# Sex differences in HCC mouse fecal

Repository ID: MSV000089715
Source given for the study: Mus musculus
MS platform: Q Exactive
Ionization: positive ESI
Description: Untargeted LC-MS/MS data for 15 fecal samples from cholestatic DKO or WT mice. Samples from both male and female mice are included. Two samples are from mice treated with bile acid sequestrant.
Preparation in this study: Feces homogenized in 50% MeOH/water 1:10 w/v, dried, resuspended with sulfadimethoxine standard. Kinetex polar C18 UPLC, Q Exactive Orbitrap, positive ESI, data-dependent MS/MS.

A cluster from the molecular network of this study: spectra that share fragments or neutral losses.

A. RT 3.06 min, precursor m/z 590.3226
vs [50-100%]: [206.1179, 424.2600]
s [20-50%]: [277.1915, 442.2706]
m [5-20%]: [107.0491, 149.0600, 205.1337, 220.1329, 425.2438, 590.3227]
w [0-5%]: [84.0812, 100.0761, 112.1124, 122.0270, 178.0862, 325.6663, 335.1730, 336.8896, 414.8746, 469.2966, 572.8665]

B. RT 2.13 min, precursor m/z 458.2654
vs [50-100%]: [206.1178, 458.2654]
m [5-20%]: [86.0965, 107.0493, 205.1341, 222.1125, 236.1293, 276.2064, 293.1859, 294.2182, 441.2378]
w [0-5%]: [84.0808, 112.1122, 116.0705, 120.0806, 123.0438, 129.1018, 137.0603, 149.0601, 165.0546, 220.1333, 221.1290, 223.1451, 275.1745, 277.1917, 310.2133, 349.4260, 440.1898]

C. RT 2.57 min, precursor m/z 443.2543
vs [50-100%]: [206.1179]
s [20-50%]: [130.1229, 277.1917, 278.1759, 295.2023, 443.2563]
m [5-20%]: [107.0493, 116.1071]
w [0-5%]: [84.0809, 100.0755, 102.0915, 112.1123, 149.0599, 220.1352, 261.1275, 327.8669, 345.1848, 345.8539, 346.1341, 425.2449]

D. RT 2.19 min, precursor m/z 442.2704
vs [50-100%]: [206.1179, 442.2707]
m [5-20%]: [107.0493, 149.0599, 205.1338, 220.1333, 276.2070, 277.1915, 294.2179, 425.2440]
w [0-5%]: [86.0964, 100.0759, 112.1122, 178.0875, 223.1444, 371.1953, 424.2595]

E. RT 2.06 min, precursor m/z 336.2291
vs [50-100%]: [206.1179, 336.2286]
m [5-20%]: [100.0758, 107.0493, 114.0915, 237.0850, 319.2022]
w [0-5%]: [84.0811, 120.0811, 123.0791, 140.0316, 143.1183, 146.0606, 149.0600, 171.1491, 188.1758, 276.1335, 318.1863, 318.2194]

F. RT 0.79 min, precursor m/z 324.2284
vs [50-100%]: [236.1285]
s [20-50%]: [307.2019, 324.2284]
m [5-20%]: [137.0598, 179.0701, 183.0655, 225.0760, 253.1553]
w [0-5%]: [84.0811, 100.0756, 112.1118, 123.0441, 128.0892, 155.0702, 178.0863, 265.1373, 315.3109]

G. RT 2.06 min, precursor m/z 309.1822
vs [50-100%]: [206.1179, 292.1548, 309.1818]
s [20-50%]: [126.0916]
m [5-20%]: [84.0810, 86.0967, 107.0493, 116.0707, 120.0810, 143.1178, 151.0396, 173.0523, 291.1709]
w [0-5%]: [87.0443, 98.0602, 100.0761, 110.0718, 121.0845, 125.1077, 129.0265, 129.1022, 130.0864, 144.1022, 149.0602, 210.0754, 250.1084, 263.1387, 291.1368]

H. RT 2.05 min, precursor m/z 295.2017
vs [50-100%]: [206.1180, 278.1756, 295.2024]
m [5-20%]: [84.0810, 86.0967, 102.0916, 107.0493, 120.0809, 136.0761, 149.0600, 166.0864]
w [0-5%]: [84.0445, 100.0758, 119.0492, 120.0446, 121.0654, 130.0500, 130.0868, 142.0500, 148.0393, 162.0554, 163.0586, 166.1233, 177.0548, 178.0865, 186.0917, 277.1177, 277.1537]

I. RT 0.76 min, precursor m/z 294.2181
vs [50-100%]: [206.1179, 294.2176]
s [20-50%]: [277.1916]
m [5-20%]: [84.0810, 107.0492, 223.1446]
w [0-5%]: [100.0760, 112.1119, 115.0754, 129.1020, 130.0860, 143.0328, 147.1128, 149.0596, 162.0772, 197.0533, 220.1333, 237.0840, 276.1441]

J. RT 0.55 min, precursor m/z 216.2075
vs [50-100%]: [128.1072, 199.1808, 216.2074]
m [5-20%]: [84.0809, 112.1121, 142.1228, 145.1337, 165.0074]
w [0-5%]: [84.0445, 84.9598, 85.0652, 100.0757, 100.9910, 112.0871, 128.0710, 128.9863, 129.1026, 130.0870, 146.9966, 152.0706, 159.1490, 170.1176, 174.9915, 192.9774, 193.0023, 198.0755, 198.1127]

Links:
I vs J: delta m/z 78.0106, +C5H2O
F vs J: delta m/z 108.0209, +C6H4O2
E vs I: delta m/z 42.0110, +C2H2O
H vs I: delta m/z 0.9836, +O -HN
D vs E: delta m/z 106.0414, +C7H6O
G vs H: delta m/z 13.9805, +O -H2
A vs D: delta m/z 148.0522, +C9H8O2
B vs D: delta m/z 15.9950, +O
C vs D: delta m/z 0.9838, +O -HN

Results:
J: [M+H]+ of C11H25N3O; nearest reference CCCC(=O)NCCCCNCCCN, or a close isomer.
I: Tentative composition C16H28N3O2+.
F: Likely formula C17H29N3O3 ([M+H]+, ion C17H30N3O3+).
E: Formula C18H29N3O3 ([M+H]+), rings plus double bonds: 6. No structure assigned.
H: Ion formula C16H27N2O3+; adduct and structure open.
D: Likely formula C25H35N3O4 ([M+H]+, ion C25H36N3O4+). Class: Phenols.
G: Ion formula C16H25N2O4+; adduct and structure open.
A: Likely formula C34H43N3O6 ([M+H]+, ion C34H44N3O6+). Class: Phenols.
B: Ion formula C25H36N3O5+; adduct and structure open. Class: Phenols.
C: Likely formula C25H34N2O5 ([M+H]+, ion C25H35N2O5+).
